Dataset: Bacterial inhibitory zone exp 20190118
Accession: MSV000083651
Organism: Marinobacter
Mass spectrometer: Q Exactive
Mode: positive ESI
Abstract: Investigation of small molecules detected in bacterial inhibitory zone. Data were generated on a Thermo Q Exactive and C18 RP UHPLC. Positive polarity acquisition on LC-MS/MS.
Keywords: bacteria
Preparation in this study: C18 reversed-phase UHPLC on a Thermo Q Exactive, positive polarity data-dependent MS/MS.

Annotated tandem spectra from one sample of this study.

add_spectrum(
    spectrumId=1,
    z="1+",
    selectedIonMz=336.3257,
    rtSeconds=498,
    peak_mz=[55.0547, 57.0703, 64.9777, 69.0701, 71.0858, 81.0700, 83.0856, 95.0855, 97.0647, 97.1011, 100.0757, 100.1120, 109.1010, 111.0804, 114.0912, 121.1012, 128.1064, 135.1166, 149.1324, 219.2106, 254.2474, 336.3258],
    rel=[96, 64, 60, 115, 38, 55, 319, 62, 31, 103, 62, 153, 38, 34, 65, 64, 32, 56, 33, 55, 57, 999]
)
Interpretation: Likely formula C22H41NO ([M+H]+, ion C22H42NO+). (p = 0.73)

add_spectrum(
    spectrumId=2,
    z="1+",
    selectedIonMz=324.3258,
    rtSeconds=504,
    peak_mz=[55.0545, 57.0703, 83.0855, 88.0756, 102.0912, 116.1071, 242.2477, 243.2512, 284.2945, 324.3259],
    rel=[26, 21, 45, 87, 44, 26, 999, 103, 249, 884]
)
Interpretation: Likely formula C21H41NO ([M+H]+, ion C21H42NO+). (p = 0.91).
Possible structures for C21H41NO [M+H]+ (probability): CCCCCCCCCCCCCCC(=O)NC1CCCCC1 (in silico): 10%; not listed: 90%

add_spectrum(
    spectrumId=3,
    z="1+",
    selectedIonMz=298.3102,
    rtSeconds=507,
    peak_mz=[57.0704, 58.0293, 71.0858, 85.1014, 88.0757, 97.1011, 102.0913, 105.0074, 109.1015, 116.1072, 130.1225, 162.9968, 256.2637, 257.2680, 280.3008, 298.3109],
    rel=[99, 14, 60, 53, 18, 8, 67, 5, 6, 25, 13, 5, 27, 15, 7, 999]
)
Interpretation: Likely formula C19H39NO ([M+H]+, ion C19H40NO+). Class: Fatty Acyls. (p = 0.97).
Possible structures for C19H39NO [M+H]+ (probability): N-methyloctadecanamide, CCCCCCCCCCCCCCCCCC(=O)NC: 49%; nonadecanamide, CCCCCCCCCCCCCCCCCCC(N)=O: 7%; not listed: 44%

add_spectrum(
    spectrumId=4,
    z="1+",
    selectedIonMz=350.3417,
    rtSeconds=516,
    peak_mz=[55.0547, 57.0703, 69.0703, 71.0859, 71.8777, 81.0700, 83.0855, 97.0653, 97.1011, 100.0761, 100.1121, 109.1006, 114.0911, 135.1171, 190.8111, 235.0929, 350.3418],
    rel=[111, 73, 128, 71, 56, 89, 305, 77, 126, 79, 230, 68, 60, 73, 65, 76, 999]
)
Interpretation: Likely formula C23H43NO ([M+H]+, ion C23H44NO+). (p = 0.79)

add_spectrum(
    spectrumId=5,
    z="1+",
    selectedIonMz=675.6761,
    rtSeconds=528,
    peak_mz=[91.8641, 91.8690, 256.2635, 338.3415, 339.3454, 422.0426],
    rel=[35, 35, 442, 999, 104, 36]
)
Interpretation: The ion is C44H87N2O2+. (p = 0.96)

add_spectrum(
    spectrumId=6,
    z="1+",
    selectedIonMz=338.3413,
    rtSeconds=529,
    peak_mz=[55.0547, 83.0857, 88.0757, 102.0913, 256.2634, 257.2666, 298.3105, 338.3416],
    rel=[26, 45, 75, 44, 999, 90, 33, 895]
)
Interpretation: The ion is C22H44NO+. Class: Fatty Acyls. (p = 1.00)

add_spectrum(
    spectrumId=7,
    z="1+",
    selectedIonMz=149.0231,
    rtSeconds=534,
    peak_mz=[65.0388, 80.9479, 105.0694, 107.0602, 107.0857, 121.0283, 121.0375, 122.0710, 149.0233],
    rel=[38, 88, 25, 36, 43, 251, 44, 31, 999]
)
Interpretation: The ion is C8H5O3+. (p = 1.00)

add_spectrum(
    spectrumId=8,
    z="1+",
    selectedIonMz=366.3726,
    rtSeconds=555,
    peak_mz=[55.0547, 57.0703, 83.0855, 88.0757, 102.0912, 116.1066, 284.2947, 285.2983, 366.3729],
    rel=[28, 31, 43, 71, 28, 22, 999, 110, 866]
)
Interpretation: The ion is C24H48NO+. Class: Fatty Acyls. (p = 1.00)
